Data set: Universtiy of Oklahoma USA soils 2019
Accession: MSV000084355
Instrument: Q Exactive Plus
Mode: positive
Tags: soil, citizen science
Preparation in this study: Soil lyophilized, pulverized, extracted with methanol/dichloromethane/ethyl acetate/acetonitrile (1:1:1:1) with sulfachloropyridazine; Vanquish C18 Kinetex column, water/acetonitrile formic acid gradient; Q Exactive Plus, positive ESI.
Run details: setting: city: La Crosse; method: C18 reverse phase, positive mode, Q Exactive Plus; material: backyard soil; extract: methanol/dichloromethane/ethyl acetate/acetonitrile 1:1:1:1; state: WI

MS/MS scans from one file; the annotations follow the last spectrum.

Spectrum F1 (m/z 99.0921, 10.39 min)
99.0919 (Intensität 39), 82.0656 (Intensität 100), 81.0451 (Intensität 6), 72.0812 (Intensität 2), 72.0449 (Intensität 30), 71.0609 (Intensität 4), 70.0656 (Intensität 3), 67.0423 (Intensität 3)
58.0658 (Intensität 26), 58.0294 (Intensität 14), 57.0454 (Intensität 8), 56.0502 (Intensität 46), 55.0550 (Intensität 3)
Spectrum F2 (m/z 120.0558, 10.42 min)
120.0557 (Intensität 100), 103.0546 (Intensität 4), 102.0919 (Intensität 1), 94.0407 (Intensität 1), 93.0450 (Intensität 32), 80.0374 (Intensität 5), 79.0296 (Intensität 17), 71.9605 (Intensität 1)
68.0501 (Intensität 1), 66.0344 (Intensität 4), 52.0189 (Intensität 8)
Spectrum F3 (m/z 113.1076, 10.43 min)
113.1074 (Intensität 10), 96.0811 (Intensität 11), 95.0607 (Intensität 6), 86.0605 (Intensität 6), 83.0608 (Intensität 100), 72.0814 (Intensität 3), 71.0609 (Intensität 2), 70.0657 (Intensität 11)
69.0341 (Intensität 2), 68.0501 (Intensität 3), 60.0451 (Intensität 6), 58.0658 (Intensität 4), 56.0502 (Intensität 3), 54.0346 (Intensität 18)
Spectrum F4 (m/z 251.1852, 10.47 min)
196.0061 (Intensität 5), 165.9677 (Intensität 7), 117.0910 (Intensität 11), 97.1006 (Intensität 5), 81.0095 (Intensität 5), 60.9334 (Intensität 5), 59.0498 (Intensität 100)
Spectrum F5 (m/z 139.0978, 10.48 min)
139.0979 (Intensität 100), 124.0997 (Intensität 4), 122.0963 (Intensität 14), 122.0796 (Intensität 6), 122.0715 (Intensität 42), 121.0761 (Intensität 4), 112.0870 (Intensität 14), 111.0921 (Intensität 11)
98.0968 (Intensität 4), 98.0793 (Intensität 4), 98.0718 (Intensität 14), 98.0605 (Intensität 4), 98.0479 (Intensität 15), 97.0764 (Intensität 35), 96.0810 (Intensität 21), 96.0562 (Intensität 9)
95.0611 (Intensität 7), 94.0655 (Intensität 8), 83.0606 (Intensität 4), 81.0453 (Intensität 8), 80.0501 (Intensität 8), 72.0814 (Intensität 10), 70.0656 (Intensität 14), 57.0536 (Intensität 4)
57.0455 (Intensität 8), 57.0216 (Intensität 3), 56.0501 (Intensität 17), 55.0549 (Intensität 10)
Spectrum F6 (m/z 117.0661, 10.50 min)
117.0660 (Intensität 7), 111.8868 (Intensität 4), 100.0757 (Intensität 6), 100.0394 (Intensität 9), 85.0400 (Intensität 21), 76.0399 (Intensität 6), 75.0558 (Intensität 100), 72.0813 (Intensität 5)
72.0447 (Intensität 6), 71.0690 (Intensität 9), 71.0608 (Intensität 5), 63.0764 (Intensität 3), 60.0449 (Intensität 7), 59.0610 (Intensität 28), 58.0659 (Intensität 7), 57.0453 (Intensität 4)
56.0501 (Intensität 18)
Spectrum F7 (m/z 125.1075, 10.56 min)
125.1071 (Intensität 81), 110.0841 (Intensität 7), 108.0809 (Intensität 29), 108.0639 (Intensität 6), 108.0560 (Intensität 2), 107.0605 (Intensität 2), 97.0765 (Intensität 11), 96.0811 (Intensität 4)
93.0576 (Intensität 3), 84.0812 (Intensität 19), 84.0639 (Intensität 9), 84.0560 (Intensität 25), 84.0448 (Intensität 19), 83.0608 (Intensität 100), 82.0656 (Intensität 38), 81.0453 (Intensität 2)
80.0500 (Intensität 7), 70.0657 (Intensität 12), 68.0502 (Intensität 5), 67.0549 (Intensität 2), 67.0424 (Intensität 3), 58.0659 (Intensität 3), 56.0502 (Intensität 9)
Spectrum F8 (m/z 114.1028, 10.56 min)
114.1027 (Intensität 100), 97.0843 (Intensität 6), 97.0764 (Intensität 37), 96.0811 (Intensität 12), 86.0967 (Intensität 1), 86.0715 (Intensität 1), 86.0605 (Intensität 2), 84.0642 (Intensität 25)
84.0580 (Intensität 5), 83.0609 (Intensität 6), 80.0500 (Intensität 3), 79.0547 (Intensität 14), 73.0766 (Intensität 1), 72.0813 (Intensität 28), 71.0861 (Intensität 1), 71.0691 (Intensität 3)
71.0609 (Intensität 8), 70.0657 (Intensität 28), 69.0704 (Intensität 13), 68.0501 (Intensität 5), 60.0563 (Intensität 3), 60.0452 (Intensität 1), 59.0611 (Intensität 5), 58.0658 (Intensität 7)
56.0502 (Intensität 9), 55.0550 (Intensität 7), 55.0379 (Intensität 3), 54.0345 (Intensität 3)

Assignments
F1 (99.0921): Composition C5H11N2+; not identified further. (p = 0.99).
Assigned peaks: 99.0919 C5H11N2+ precursor | 82.0656 C5H8N+ (loss of NH3) | 58.0658 C3H8N+ (loss of C2H3N) | 57.0454 C2H5N2+ (loss of C3H6) | 56.0502 C3H6N+ (loss of C2H5N)
F2 (120.0558): Composition C6H6N3+; not identified further. (p = 1.00).
Assigned peaks: 120.0557 C6H6N3+ precursor | 93.0450 C5H5N2+ (loss of HCN) | 80.0374 C4H4N2+• | 79.0296 C4H3N2+ (loss of C2H3N) | 66.0344 C4H4N+ (loss of C2H2N2) | 52.0189 C3H2N+ (loss of C3H4N2)
F3 (113.1076): Likely formula C6H12N2 ([M+H]+, ion C6H13N2+). (p = 0.96).
Assigned peaks: 113.1074 C6H13N2+ precursor | 96.0811 C6H10N+ (loss of NH3) | 83.0608 C4H7N2+ (loss of C2H6) | 70.0657 C4H8N+ (loss of C2H5N) | 54.0346 C3H4N+ (loss of C3H9N)
F4 (251.1852): Composition C12H27O5+; not identified further.
Assigned peaks: 117.0910 C6H13O2+ | 97.1006 C7H13+ | 59.0498 C3H7O+
Possible structures for C12H26O5 [M+H]+ (probability): Tetrapropylene glycol, CC(O)COC(C)COC(C)COC(C)CO (0.12) | none of these (0.88)
F5 (139.0978): Composition C6H11N4+; not identified further. (p = 1.00).
Assigned peaks: 139.0979 C6H11N4+ precursor | 122.0715 C6H8N3+ (loss of NH3) | 112.0870 C5H10N3+ (loss of HCN) | 98.0718 C4H8N3+ (loss of C2H3N) | 97.0764 C5H9N2+ (loss of CH2N2) | 96.0562 C4H6N3+ (loss of C2H5N) | 95.0611 C5H7N2+ (loss of CH4N2) | 83.0606 C4H7N2+ (loss of C2H4N2) | 81.0453 C4H5N2+ (loss of C2H6N2) | 80.0501 C5H6N+ (loss of CH5N3) | 72.0814 C4H10N+ (loss of C2HN3) | 70.0656 C4H8N+ (loss of C2H3N3) | 57.0455 C2H5N2+ (loss of C4H6N2) | 56.0501 C3H6N+ (loss of C3H5N3) | 55.0549 C4H7+ (loss of C2H4N4)
F6 (117.0661): Likely formula C4H8N2O2 ([M+H]+, ion C4H9N2O2+).
Assigned peaks: 117.0660 C4H9N2O2+ precursor | 100.0394 C4H6NO2+ (loss of NH3) | 85.0400 C3H5N2O+ (loss of CH4O) | 76.0399 C2H6NO2+ (loss of C2H3N) | 75.0558 C2H7N2O+ (loss of C2H2O) | 72.0447 C3H6NO+ (loss of CH3NO) | 71.0608 C3H7N2+ (loss of CH2O2) | 60.0449 C2H6NO+ (loss of C2H3NO) | 59.0610 C2H7N2+ (loss of C2H2O2) | 58.0659 C3H8N+ (loss of CHNO2) | 56.0501 C3H6N+ (loss of CH3NO2)
Possible structures for C4H8N2O2 [M+H]+ (probability): CC(=O)NNC(C)=O (0.13) | N-Acetylglycinamide, CC(=O)NCC(N)=O (0.04) | none of these (0.83)
F7 (125.1075): Composition C7H13N2+; not identified further. (p = 0.98).
Assigned peaks: 125.1071 C7H13N2+ precursor | 108.0809 C7H10N+ (loss of NH3) | 97.0765 C5H9N2+ (loss of C2H4) | 84.0812 C5H10N+ (loss of C2H3N) | 83.0608 C4H7N2+ (loss of C3H6) | 82.0656 C5H8N+ (loss of C2H5N) | 80.0500 C5H6N+ (loss of C2H7N) | 70.0657 C4H8N+ (loss of C3H5N) | 68.0502 C4H6N+ (loss of C3H7N) | 56.0502 C3H6N+ (loss of C4H7N)
F8 (114.1028): Composition C5H12N3+; not identified further. (p = 0.99).
Assigned peaks: 114.1027 C5H12N3+ precursor | 97.0764 C5H9N2+ (loss of NH3) | 83.0609 C4H7N2+ (loss of CH5N) | 72.0813 C4H10N+ (loss of CH2N2) | 71.0609 C3H7N2+ (loss of C2H5N) | 70.0657 C4H8N+ (loss of CH4N2) | 68.0501 C4H6N+ (loss of CH6N2) | 59.0611 C2H7N2+ (loss of C3H5N) | 58.0658 C3H8N+ (loss of C2H4N2) | 56.0502 C3H6N+ (loss of C2H6N2) | 55.0550 C4H7+ (loss of CH5N3) | 54.0345 C3H4N+ (loss of C2H8N2)
